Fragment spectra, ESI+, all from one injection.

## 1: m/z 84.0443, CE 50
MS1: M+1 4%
84.0443:100[precursor] 56.0494:51[C3H6N+ (loss of CO)] 41.0385:13[C3H5+ (loss of HNCO)]
Call: The ion is C4H6NO+. Possibly formed in the source. Eluted at 10.9 min.

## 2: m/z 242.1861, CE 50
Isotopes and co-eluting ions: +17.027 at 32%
84.0806:100[C5H10N+ (loss of C7H14N2O2)] 225.1592:52[C12H21N2O2+ (loss of NH3)] 129.1022:42[C6H13N2O+ (loss of C6H11NO)] 86.0963:40[C5H12N+ (loss of C7H12N2O2)] 141.1025:26[C7H13N2O+ (loss of C5H11NO)] 197.1652:20[C11H21N2O+ (loss of CH3NO)] 85.0398:18[C3H5N2O+ (loss of C9H19NO)] 113.1078:15[C6H13N2+ (loss of C6H11NO2)] 242.1866:13[precursor] 112.0761:11[C6H10NO+ (loss of C6H14N2O)] 152.1426:11[C10H18N+ (loss of C2H6N2O2)] 69.0699:9[C5H9+ (loss of C7H15N3O2)] 72.0809:8[C4H10N+ (loss of C8H14N2O2)] 70.0651:8[C4H8N+ (loss of C8H16N2O2)] 112.9936:6
Call: Likely formula C12H23N3O2 ([M+H]+, ion C12H24N3O2+). Eluted at 10.9 min.
Ranked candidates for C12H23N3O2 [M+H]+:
3-(4-aminobutyl)-6-(2-methylpropyl)piperazine-2,5-dione, CC(C)CC1NC(=O)C(CCCCN)NC1=O: 24%
3-(4-aminobutyl)-6-[(2S)-butan-2-yl]piperazine-2,5-dione, CCC(C)C1NC(=O)C(CCCCN)NC1=O (in silico): 4%
none of these: 72%

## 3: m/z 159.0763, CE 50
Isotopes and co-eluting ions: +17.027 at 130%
70.0650:100[C4H8N+ (loss of C2H3NO3)] 113.0708:34[C5H9N2O+ (loss of CH2O2)] 86.0968:7 85.0736:6 41.0572:5
Call: Likely formula C6H10N2O3 ([M+H]+, ion C6H11N2O3+). Class: Carboxylic acids and derivatives. Eluted at 10.9 min.

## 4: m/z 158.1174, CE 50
112.1120:100[C7H14N+ (loss of CH2O2)] 70.0651:43[C4H8N+ (loss of C4H8O2)] 158.1177:33[precursor] 56.0496:27[C3H6N+ (loss of C5H10O2)] 112.0870:26
Call: Likely formula C8H15NO2 ([M+H]+, ion C8H16NO2+). Class: Carboxylic acids and derivatives. Eluted at 10.9 min.

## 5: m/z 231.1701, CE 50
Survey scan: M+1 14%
72.0807:100[C4H10N+ (loss of C7H13NO3)] 86.0964:85[C5H12N+ (loss of C6H11NO3)] 55.0542:16[C4H7+ (loss of C7H16N2O3)] 69.0698:9 70.0652:6[C4H8N+ (loss of C7H15NO3)]
Call: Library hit: ValylIsoleucine; C11H22N2O3; [M+H]+; CCC(C)C(NC(=O)C(N)C(C)C)C(=O)O. A positional isomer or stereoisomer could give the same spectrum. (Carboxylic acids and derivatives). Eluted at 10.8 min.

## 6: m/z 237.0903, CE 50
130.0499:100[C5H8NO3+ (loss of C3H9NOS)] 74.0236:83[C2H4NO2+ (loss of C6H13NO2S)] 110.0714:65 84.0444:59[C4H6NO+ (loss of C4H11NO3S)] 120.0814:43[C8H10N+ (loss of H7NO4S)] 56.0492:41[C3H6N+ (loss of C5H11NO4S)] 173.0916:38[C7H13N2O3+ (loss of CH4OS)] 166.0538:37[C5H12NO3S+ (loss of C3H5NO)] 72.0808:35[C4H10N+ (loss of C4H7NO4S)] 75.0263:33
Call: Likely formula C8H16N2O4S ([M+H]+, ion C8H17N2O4S+). Class: Carboxylic acids and derivatives. Eluted at 10.8 min.
Ranked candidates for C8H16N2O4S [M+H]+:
2-(2-aminopropanoylamino)-4-methylsulfinylbutanoic acid, CC(N)C(=O)NC(CCS(C)=O)C(=O)O: 28%
none of these: 72%

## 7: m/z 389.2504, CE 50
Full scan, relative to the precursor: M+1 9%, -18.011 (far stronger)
70.0650:100[C4H8N+] 276.1668:95[C10H22N5O4+ (loss of C6H11NO)] 74.0600:62[C3H8NO+] 389.2516:32[precursor] 86.0962:32[C5H12N+] 84.0443:29[C4H6NO+] 112.0868:24[C5H10N3+] 175.1187:21[C6H15N4O2+] 115.0867:17[C5H11N2O+] 56.0496:17[C3H6N+] 84.0806:17[C5H10N+] 95.0605:15[C5H7N2+] 271.1768:13[C12H23N4O3+ (loss of C4H10N2O2)] 120.0804:13[C8H10N+] 232.1411:13[C8H18N5O3+ (loss of C8H15NO2)] 241.1282:13 158.0925:12[C6H12N3O2+] 60.0556:11 148.0601:9[C5H10NO4+] 144.0758:8[C5H10N3O2+] 121.0841:7 97.0756:7[C5H9N2+] 138.0665:7[C6H8N3O+] 52.0296:6
Call: The ion is C16H33N6O5+. Class: Polypeptides. Eluted at 10.9 min.

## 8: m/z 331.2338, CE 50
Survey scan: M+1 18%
84.0806:100[C5H10N+] 86.0963:53[C5H12N+] 129.1020:37[C6H13N2O+] 70.0651:19[C4H8N+] 130.0862:15[C6H12NO2+] 157.1339:13[C8H17N2O+ (loss of C7H14N2O3)] 147.1129:11[C6H15N2O2+ (loss of C9H16N2O2)] 96.0809:8[C6H10N+] 97.0841:7 272.1299:5 72.0804:4 82.0654:3 86.0598:3 98.0960:3 60.9181:3
Call: Likely formula C15H30N4O4 ([M+H]+, ion C15H31N4O4+). Class: Polypeptides. Eluted at 10.9 min.

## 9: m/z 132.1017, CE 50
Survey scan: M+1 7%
86.0963:100[C5H12N+ (loss of CH2O2)] 44.0494:14[C2H6N+ (loss of C4H8O2)] 57.0335:10 86.0598:5 69.0698:5[C5H9+ (loss of CH5NO2)] 84.0445:4
Call: C6H13NO2, [M+H]+: Leucine or an isomer (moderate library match). CC(C)CC(N)C(=O)O Ambiguous: Norleucine (CCCCC(N)C(=O)O) fits too. Class: Carboxylic acids and derivatives. Eluted at 10.8 min.

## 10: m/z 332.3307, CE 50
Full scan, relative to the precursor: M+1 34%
91.0541:100[C7H7+] 58.0650:40[C3H8N+] 332.3318:35[precursor] 240.2693:24[C16H34N+ (loss of C7H8)] 84.0807:24[C5H10N+] 70.0650:21[C4H8N+] 85.0840:7 86.0966:7[C5H12N+] 129.1019:5 130.1059:4 84.0445:3
Call: [M]+ of C23H42N: Benzyl-dimethyl-tetradecylammonium, CCCCCCCCCCCCCC[N+](C)(C)Cc1ccccc1, or an isomer much like it. Class: Benzene and substituted derivatives. Eluted at 10.8 min.
Ranked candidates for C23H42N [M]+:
Benzyl-dimethyl-tetradecylammonium, CCCCCCCCCCCCCC[N+](C)(C)Cc1ccccc1: 96%
none of these: 4%

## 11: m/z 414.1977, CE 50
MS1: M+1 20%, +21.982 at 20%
70.0650:100[C4H8N+] 189.0869:23[C7H13N2O4+] 86.0600:19[C4H8NO+] 84.0808:15[C5H10N+] 286.1391:10[C12H20N3O5+ (loss of C5H8N2O2)] 244.1276:9 127.0868:8[C6H11N2O+] 155.0821:5[C7H11N2O2+] 129.1027:5[C6H13N2O+] 408.2317:4 227.1060:4 281.7739:3 214.2580:3
Call: Likely formula C17H27N5O7 ([M+H]+, ion C17H28N5O7+). Eluted at 10.8 min.

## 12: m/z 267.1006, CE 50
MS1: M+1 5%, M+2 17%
56.0494:100[C3H6N+] 74.0599:86[C3H8NO+ (loss of C6H11NO4S)] 74.0236:51[C2H4NO2+ (loss of C7H15NO3S)] 166.0533:41[C5H12NO3S+ (loss of C4H7NO2)] 84.0443:41[C4H6NO+ (loss of C5H13NO4S)] 102.0548:38[C4H8NO2+ (loss of C5H11NO3S)] 130.0498:28[C5H8NO3+ (loss of C4H11NO2S)] 159.0763:26[C6H11N2O3+ (loss of C3H8O2S)] 203.1022:25[C8H15N2O4+ (loss of CH4OS)] 75.0264:13 185.0925:13[C8H13N2O3+ (loss of CH6O2S)] 149.0262:8[C5H9O3S+ (loss of C4H10N2O2)] 249.0896:5[C9H17N2O4S+ (loss of H2O)] 69.0336:5[C4H5O+ (loss of C5H14N2O4S)] 101.0707:5[C4H9N2O+ (loss of C5H10O4S)] 57.0333:5[C3H5O+] 113.0708:5[C5H9N2O+ (loss of C4H10O4S)] 111.0559:5[C5H7N2O+ (loss of C4H12O4S)] 119.1051:5 94.0279:4[C5H4NO+ (loss of C4H15NO4S)] 127.0844:4
Call: Likely formula C9H18N2O5S ([M+H]+, ion C9H19N2O5S+). Class: Carboxylic acids and derivatives. Eluted at 10.8 min.
Ranked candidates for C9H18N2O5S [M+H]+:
CC(O)C(N)C(=O)NC(CCS(C)=O)C(=O)O: 31%
none of these: 69%

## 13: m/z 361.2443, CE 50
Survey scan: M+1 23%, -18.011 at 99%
84.0807:100[C5H10N+] 129.1022:87[C6H13N2O+] 74.0599:12[C3H8NO+] 84.0445:11[C4H6NO+] 86.0963:10[C5H12N+] 187.1444:9[C9H19N2O2+ (loss of C7H14N2O3)] 130.0868:8[C6H12NO2+] 260.1972:6[C12H26N3O3+ (loss of C4H7NO2)] 56.0494:5[C3H6N+] 70.0651:5[C4H8N+] 230.1509:4 147.1125:4 95.0613:3 215.8486:3
Call: Likely formula C16H32N4O5 ([M+H]+, ion C16H33N4O5+). Class: Polypeptides. Eluted at 10.8 min.
Ranked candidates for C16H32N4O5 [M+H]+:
Thr-Lys-Leu, CC(C)CC(NC(=O)C(CCCCN)NC(=O)C(N)C(C)O)C(=O)O: 27%
Thr-Lys-Ile, CCC(C)C(NC(=O)C(CCCCN)NC(=O)C(N)C(C)O)C(=O)O: 5%
none of these: 68%

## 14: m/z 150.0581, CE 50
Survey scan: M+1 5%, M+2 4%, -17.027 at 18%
56.0494:100[C3H6N+ (loss of C2H6O2S)] 61.0106:71[C2H5S+ (loss of C3H7NO2)] 104.0526:38[C4H10NS+ (loss of CH2O2)] 133.0314:23[C5H9O2S+ (loss of NH3)] 102.0550:14[C4H8NO2+ (loss of CH4S)] 84.0442:13[C4H6NO+ (loss of CH6OS)] 87.0262:11[C4H7S+ (loss of CH5NO2)] 74.0235:10[C2H4NO2+ (loss of C3H8S)] 74.0602:7[C3H8NO+ (loss of C2H4OS)] 86.0489:5 150.0587:4[precursor]
Call: [M+H]+ of Methionine (C5H11NO2S); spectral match. CSCCC(N)C(=O)O. (Carboxylic acids and derivatives). Eluted at 10.8 min.

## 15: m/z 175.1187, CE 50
70.0650:100[C4H8N+ (loss of C2H7N3O2)] 60.0555:32 116.0704:15[C5H10NO2+ from *CCCC(N)C(=O)O] 175.1190:10[precursor] 72.0807:9[C4H10N+ (loss of C2H5N3O2)] 130.0974:6[C5H12N3O+ (loss of CH3NO)] 112.0757:5 84.0810:4 112.0866:3[C5H10N3+ (loss of CH5NO2)]
Call: [M+H]+ of Arginine (C6H14N4O2); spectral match. N=C(N)NCCCC(N)C(=O)O. (Carboxylic acids and derivatives). Eluted at 10.8 min.

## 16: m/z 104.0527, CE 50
56.0494:100[C3H6N+ (loss of CH4S)] 61.0106:41[C2H5S+ (loss of C2H5N)] 58.0650:9[C3H8N+ (loss of CH2S)] 74.0599:7 57.0335:7 86.0600:4 87.0442:4
Call: The ion is C4H10NS+. Possibly formed in the source. Eluted at 10.8 min.

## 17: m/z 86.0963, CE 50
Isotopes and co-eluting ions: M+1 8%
86.0963:100[precursor] 44.0494:64[C2H6N+ (loss of C3H6)] 69.0698:22[C5H9+ (loss of NH3)] 41.0385:19[C3H5+ (loss of C2H7N)] 43.0542:18[C3H7+ (loss of C2H5N)] 57.0573:4 42.0337:3[C2H4N+ (loss of C3H8)] 69.0335:2 58.0651:2
Call: The ion is C5H12N+. Possibly formed in the source. Eluted at 10.9 min.

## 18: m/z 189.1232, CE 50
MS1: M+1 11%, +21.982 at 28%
86.0963:100[C5H12N+ (loss of C3H5NO3)] 72.0808:79[C4H10N+ (loss of C4H7NO3)] 86.0598:52[C4H8NO+ (loss of C4H9NO2)] 44.0495:40[C2H6N+ (loss of C6H11NO3)] 55.0543:11[C4H7+ (loss of C4H10N2O3)] 77.0483:9
Call: The ion is C8H17N2O3+. Class: Carboxylic acids and derivatives. Possibly formed in the source. Eluted at 10.9 min.

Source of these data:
Species: Escherichia coli
Instrument: Thermo Orbitrap Exploris 240
Material: culture supernatant
Dose: 4x MIC
Strain: clinical isolate
Time: 2 h
Title: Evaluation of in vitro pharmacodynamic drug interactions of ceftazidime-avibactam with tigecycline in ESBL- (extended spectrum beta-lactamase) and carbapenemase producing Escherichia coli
